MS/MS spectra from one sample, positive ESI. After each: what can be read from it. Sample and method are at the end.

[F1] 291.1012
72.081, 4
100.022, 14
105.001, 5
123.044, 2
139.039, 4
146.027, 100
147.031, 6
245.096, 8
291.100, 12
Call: Ion C11H19N2O5S+, likely [M+H]+ of C11H18N2O5S; structure open. Class: Carboxylic acids and derivatives. Observed at 111 s.
Fragment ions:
  m/z 72.081 C4H10N+
  m/z 100.022 C4H6NS+
  m/z 105.001 C3H5O2S+
  m/z 139.039 C7H7O3+
  m/z 146.027 C5H8NO2S+
  m/z 245.096 C10H17N2O3S+ (loss of CH2O2)
  m/z 291.100 precursor
Possible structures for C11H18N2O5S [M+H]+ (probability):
  CC(C)C(NC(=O)C1CSCC(C(=O)O)N1)C(=O)O (in silico) (0.09)
  CC(C)C(NC(=O)C1(C)NC(C(=O)O)CS1)C(=O)O (in silico) (0.08)
  something else (0.83)

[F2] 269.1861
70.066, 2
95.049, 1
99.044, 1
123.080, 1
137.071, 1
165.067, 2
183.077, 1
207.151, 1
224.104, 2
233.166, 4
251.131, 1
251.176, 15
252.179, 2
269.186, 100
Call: Ion C14H25N2O3+, likely [M+H]+ of C14H24N2O3; structure open. Observed at 108 s.
Fragment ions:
  m/z 70.066 C4H8N+
  m/z 95.049 C6H7O+
  m/z 99.044 C5H7O2+
  m/z 123.080 C8H11O+
  m/z 137.071 C7H9N2O+
  m/z 183.077 C8H11N2O3+ (loss of C6H14)
  m/z 207.151 C12H19N2O+ (loss of C2H6O2)
  m/z 233.166 C14H21N2O+ (loss of 2 H2O)
  m/z 251.176 C14H23N2O2+ (loss of H2O)
  m/z 269.186 precursor

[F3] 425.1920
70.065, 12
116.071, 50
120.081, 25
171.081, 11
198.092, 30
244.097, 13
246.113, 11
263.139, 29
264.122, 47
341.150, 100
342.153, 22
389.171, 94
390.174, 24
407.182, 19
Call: Ion C20H29N2O8+, likely [M+H]+ of C20H28N2O8; structure open. Class: Carboxylic acids and derivatives. Observed at 109 s.
Fragment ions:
  m/z 70.065 C4H8N+
  m/z 116.071 C5H10NO2+
  m/z 120.081 C8H10N+
  m/z 171.081 C12H11O+
  m/z 198.092 C13H12NO+
  m/z 244.097 C14H14NO3+
  m/z 246.113 C14H16NO3+
  m/z 263.139 C14H19N2O3+
  m/z 264.122 C14H18NO4+
  m/z 341.150 C19H21N2O4+ (loss of CH8O4)
  m/z 389.171 C20H25N2O6+ (loss of 2 H2O)
  m/z 407.182 C20H27N2O7+ (loss of H2O)
Possible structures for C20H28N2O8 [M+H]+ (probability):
  O=C(CNC(Cc1ccccc1)C(=O)N1CCCC1C(=O)O)C(O)C(O)C(O)CO (in silico) (0.13)
  O=C(O)C1CCCN1C(=O)C(Cc1ccccc1)NCC1(O)OC(CO)C(O)C1O (in silico) (0.04)
  something else (0.83)

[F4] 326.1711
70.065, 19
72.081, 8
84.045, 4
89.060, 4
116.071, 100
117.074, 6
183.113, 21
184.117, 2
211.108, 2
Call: The ion is C15H24N3O5+. Class: Carboxylic acids and derivatives. Observed at 106 s.
Fragment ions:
  m/z 70.065 C4H8N+
  m/z 72.081 C4H10N+
  m/z 116.071 C5H10NO2+
  m/z 183.113 C9H15N2O2+
Possible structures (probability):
  Glu-Val-Pro, CC(C)C(NC(=O)C(N)CCC(=O)O)C(=O)N1CCCC1C(=O)O as [M+H-H2O]+ (0.10)
  CC(C)C(NC(=O)C1CCC(=O)N1)C(=O)N1CCCC1C(=O)O as [M+H]+ (in silico) (0.07)
  something else (0.83)

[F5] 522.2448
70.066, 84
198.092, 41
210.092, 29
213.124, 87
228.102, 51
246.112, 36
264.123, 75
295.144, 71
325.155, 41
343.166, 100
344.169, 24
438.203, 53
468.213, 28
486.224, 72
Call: Ion C25H36N3O9+, likely [M+H]+ of C25H35N3O9; structure open. Class: Carboxylic acids and derivatives. Observed at 115 s.
Fragment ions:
  m/z 70.066 C4H8N+
  m/z 198.092 C13H12NO+
  m/z 210.092 C14H12NO+
  m/z 213.124 C10H17N2O3+
  m/z 228.102 C14H14NO2+
  m/z 246.112 C14H16NO3+
  m/z 264.123 C14H18NO4+
  m/z 295.144 C18H19N2O2+
  m/z 325.155 C19H21N2O3+
  m/z 343.166 C19H23N2O4+
  m/z 438.203 C24H28N3O5+ (loss of CH8O4)
  m/z 468.213 C25H30N3O6+ (loss of 3 H2O)
  m/z 486.224 C25H32N3O7+ (loss of 2 H2O)
Possible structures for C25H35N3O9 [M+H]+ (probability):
  O=C(CNC(Cc1ccccc1)C(=O)N1CCCC1C(=O)N1CCCC1C(=O)O)C(O)C(O)C(O)CO (in silico) (0.14)
  O=C(O)C1CCCN1C(=O)C1CCCN1C(=O)C(Cc1ccccc1)NCC1(O)OC(CO)C(O)C1O (in silico) (0.04)
  something else (0.82)

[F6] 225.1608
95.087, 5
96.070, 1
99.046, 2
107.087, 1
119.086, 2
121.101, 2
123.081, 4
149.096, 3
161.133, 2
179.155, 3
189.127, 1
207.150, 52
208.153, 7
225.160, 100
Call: Ion C12H21N2O2+, likely [M+H]+ of C12H20N2O2; structure open. Observed at 110 s.
Fragment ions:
  m/z 123.081 C8H11O+
  m/z 149.096 C10H13O+ (loss of C2H8N2O)
  m/z 179.155 C11H19N2+ (loss of CH2O2)
  m/z 207.150 C12H19N2O+ (loss of H2O)
  m/z 225.160 precursor

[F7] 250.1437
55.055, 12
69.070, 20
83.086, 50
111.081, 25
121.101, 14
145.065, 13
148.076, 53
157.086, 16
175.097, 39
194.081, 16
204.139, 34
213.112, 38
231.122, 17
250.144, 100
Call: The ion is C14H20NO3+. Class: Carboxylic acids and derivatives. Observed at 118 s.
Fragment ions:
  m/z 55.055 C4H7+
  m/z 69.070 C5H9+
  m/z 83.086 C6H11+
  m/z 111.081 C7H11O+
  m/z 121.101 C9H13+
  m/z 145.065 C10H9O+
  m/z 148.076 C9H10NO+
  m/z 157.086 C8H13O3+ (loss of C6H7N)
  m/z 194.081 C10H12NO3+ (loss of C4H8)
  m/z 204.139 C13H18NO+ (loss of CH2O2)
  m/z 250.144 precursor

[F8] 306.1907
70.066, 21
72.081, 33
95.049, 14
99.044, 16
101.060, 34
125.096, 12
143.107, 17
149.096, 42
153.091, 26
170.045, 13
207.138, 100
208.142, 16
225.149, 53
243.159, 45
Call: The ion is C14H28NO6+. Observed at 112 s.
Fragment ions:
  m/z 95.049 C6H7O+
  m/z 99.044 C5H7O2+
  m/z 101.060 C5H9O2+
  m/z 125.096 C8H13O+
  m/z 143.107 C8H15O2+
  m/z 149.096 C10H13O+
  m/z 153.091 C9H13O2+
  m/z 207.138 C13H19O2+ (loss of CH9NO4)
  m/z 225.149 C13H21O3+ (loss of CH7NO3)
  m/z 243.159 C13H23O4+ (loss of CH5NO2)

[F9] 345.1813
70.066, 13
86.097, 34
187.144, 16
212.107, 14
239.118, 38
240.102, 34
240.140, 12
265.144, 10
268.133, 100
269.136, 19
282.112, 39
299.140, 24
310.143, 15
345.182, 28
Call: The ion is C19H25N2O4+. Observed at 116 s.
Fragment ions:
  m/z 70.066 C4H8N+
  m/z 86.097 C5H12N+
  m/z 187.144 C9H19N2O2+
  m/z 212.107 C14H14NO+
  m/z 239.118 C15H15N2O+
  m/z 240.102 C15H14NO2+
  m/z 265.144 C15H21O4+ (loss of C4H4N2)
  m/z 268.133 C17H18NO2+ (loss of C2H7NO2)
  m/z 282.112 C17H16NO3+ (loss of C2H9NO)
  m/z 299.140 C17H19N2O3+ (loss of C2H6O)
  m/z 310.143 C19H20NO3+ (loss of H2O + NH3)
  m/z 345.182 precursor

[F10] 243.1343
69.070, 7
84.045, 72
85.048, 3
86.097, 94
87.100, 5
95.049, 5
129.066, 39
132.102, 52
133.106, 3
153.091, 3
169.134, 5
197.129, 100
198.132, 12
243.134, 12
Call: Level 3: related to the [M+H]+ ion of Pyroglutamylvaline, CC(C)C(NC(=O)C1CCC(=O)N1)C(=O)O, with +CH2 (+14.0157 Da). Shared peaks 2, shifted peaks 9. Likely C11H18N2O4, observed as [M+H]+. Suggests one more CH2 (methylated form or homolog). The scaffold is a hypothesis. Observed at 105 s.
Fragment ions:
  m/z 69.070 C5H9+
  m/z 84.045 C4H6NO+
  m/z 86.097 C5H12N+
  m/z 129.066 C5H9N2O2+
  m/z 132.102 C6H14NO2+
  m/z 169.134 C9H17N2O+ (loss of C2H2O3)
  m/z 197.129 C10H17N2O2+ (loss of CH2O2)
  m/z 243.134 precursor

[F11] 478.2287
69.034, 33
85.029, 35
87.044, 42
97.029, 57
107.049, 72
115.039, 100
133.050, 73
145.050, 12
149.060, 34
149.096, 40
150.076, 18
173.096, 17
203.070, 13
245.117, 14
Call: The ion is C21H36NO11+. Class: Fatty Acyls. Observed at 116 s.
Fragment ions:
  m/z 69.034 C4H5O+
  m/z 85.029 C4H5O2+
  m/z 87.044 C4H7O2+
  m/z 97.029 C5H5O2+
  m/z 107.049 C7H7O+
  m/z 115.039 C5H7O3+
  m/z 133.050 C5H9O4+
  m/z 145.050 C6H9O4+
  m/z 149.060 C9H9O2+
  m/z 149.096 C10H13O+
  m/z 150.076 C5H12NO4+
  m/z 173.096 C12H13O+
  m/z 203.070 C12H11O3+
  m/z 245.117 C15H17O3+

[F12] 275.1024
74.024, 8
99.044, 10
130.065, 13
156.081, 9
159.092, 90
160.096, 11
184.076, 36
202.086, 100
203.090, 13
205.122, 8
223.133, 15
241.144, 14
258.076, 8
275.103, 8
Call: Formula only (level 4): C14H14N2O4, [M+H]+. Observed at 113 s.
Fragment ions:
  m/z 74.024 C2H4NO2+
  m/z 99.044 C5H7O2+
  m/z 130.065 C9H8N+
  m/z 156.081 C11H10N+
  m/z 159.092 C10H11N2+
  m/z 184.076 C12H10NO+ (loss of C2H5NO3)
  m/z 202.086 C12H12NO2+ (loss of C2H3NO2)
  m/z 258.076 C14H12NO4+ (loss of NH3)
  m/z 275.103 precursor

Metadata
Organism or sample type: Homo sapiens
MS platform: Q Exactive
Material: feces
Extract: ethanol-water (9:1)
Time: day 14
Method: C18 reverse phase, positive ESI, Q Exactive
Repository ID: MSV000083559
